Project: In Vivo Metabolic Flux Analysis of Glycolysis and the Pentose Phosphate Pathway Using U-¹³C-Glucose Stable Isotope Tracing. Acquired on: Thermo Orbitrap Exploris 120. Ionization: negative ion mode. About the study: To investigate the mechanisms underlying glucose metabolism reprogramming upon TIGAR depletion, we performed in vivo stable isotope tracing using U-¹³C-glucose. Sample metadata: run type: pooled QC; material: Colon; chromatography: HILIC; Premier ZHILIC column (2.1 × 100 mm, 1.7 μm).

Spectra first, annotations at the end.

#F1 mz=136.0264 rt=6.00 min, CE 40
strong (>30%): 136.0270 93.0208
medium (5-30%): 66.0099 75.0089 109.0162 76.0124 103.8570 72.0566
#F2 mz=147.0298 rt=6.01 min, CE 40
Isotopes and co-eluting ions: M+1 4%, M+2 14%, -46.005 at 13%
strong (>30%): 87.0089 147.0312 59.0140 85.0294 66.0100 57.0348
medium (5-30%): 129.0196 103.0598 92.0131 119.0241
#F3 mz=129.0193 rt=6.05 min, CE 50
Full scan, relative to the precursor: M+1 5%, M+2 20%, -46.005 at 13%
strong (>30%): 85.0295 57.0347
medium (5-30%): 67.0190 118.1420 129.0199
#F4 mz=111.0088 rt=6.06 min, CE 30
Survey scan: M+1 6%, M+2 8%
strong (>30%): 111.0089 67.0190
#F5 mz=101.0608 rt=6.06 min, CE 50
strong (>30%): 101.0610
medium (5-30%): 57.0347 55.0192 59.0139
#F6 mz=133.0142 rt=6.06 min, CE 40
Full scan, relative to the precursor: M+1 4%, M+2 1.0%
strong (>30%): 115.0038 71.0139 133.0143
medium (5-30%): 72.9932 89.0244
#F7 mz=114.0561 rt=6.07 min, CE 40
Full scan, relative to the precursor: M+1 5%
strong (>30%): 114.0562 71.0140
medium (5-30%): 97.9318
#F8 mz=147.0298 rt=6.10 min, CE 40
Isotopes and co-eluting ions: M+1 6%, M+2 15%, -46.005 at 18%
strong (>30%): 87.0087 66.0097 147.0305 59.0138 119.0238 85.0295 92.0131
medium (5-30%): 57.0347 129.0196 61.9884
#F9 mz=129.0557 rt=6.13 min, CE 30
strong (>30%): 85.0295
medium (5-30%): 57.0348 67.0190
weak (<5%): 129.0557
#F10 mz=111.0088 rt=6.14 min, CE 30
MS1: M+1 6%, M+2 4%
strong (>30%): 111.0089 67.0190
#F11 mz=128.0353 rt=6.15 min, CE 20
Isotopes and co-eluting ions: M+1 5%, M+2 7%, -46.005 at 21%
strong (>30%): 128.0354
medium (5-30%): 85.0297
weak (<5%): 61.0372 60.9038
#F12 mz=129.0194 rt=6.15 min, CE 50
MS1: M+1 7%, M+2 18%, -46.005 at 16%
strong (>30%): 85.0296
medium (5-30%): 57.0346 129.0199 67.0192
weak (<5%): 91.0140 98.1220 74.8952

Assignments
F1 (136.0264): The ion is C4H2N5O-.
F2 (147.0298): The ion is C5H7O5-.
Peak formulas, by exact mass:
  57.0348 = C3H5O- (C2H2O4 lost)
  59.0140 = C2H3O2- (C3H4O3 lost)
  85.0294 = C4H5O2- (CH2O3 lost)
  87.0089 = C3H3O3- (C2H4O2 lost)
  129.0196 = C5H5O4- (H2O lost)
  147.0312 = C5H7O5- (precursor)
F3 (129.0193): The ion is C5H5O4-. (p = 1.00).
Peak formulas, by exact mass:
  57.0347 = C3H5O- (C2O3 lost)
  67.0190 = C4H3O- (CH2O3 lost)
  85.0295 = C4H5O2- (CO2 lost)
  129.0199 = C5H5O4- (precursor)
F4 (111.0088): Ion C5H3O3-, likely [M-H]- of C5H4O3; structure open. (p = 0.99).
Possible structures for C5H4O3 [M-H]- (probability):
  Citraconic anhydride, CC1=CC(=O)OC1=O: 0.14
  4-hydroxy-5-methylidenefuran-2-one, C=C1OC(=O)C=C1O: 0.07
  C=C1C=C(O)C(=O)O1 (in silico): 0.04
  something else: 0.75
Peak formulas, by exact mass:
  67.0190 = C4H3O- (CO2 lost)
  111.0089 = C5H3O3- (precursor)
F5 (101.0608): Ion C5H9O2-, likely [M-H]- of C5H10O2; structure open. (p = 0.95).
Possible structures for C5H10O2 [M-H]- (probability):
  Propyl acetate, CCCOC(C)=O: 0.11
  1-propan-2-yloxyethenol, C=C(O)OC(C)C: 0.03
  something else: 0.86
Peak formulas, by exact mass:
  55.0192 = C3H3O- (C2H6O lost)
  57.0347 = C3H5O- (C2H4O lost)
  59.0139 = C2H3O2- (C3H6 lost)
  101.0610 = C5H9O2- (precursor)
F6 (133.0142): Level 2: Malic acid | C4H6O5 | [M-H]- | O=C(O)CC(O)C(=O)O.
Peak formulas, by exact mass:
  71.0139 = C3H3O2- (CH2O3 lost)
  72.9932 = C2HO3- (C2H4O2 lost)
  89.0244 = C3H5O3- (CO2 lost)
  115.0038 = C4H3O4- (H2O lost)
  133.0143 = C4H5O5- (precursor)
F7 (114.0561): Ion C5H8NO2-, likely [M-H]- of C5H9NO2; structure open.
Possible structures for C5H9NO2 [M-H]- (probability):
  1-methylazetidine-2-carboxylic acid, CN1CCC1C(=O)O: 0.14
  2-(ethenylamino)propanoic acid, C=CNC(C)C(=O)O: 0.06
  3-aminocyclobutane-1-carboxylic acid, NC1CC(C(=O)O)C1: 0.05
  2-aminocyclobutane-1-carboxylic acid, NC1CCC1C(=O)O: 0.05
  4-methylazetidine-2-carboxylic acid, CC1CC(C(=O)O)N1: 0.05
  something else: 0.65
Peak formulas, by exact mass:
  71.0140 = C3H3O2- (C2H5N lost)
  114.0562 = C5H8NO2- (precursor)
F8 (147.0298): The ion is C5H7O5-. (p = 0.95).
Peak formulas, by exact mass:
  57.0347 = C3H5O- (C2H2O4 lost)
  59.0138 = C2H3O2- (C3H4O3 lost)
  85.0295 = C4H5O2- (CH2O3 lost)
  87.0087 = C3H3O3- (C2H4O2 lost)
  129.0196 = C5H5O4- (H2O lost)
  147.0305 = C5H7O5- (precursor)
F9 (129.0557): The ion is C6H9O3-. (p = 1.00).
Peak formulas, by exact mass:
  57.0348 = C3H5O- (C3H4O2 lost)
  67.0190 = C4H3O- (C2H6O2 lost)
  85.0295 = C4H5O2- (C2H4O lost)
  129.0557 = C6H9O3- (precursor)
F10 (111.0088): Ion C5H3O3-, likely [M-H]- of C5H4O3; structure open.
Possible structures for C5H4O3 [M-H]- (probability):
  Citraconic anhydride, CC1=CC(=O)OC1=O: 0.14
  4-hydroxy-5-methylidenefuran-2-one, C=C1OC(=O)C=C1O: 0.07
  C=C1C=C(O)C(=O)O1 (in silico): 0.04
  something else: 0.75
Peak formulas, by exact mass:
  67.0190 = C4H3O- (CO2 lost)
  111.0089 = C5H3O3- (precursor)
F11 (128.0353): The ion is C5H6NO3-. (p = 1.00).
Peak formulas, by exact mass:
  85.0297 = C4H5O2- (HNCO lost)
  128.0354 = C5H6NO3- (precursor)
F12 (129.0194): The ion is C5H5O4-.
Peak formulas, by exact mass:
  57.0346 = C3H5O- (C2O3 lost)
  67.0192 = C4H3O- (CH2O3 lost)
  85.0296 = C4H5O2- (CO2 lost)
  129.0199 = C5H5O4- (precursor)
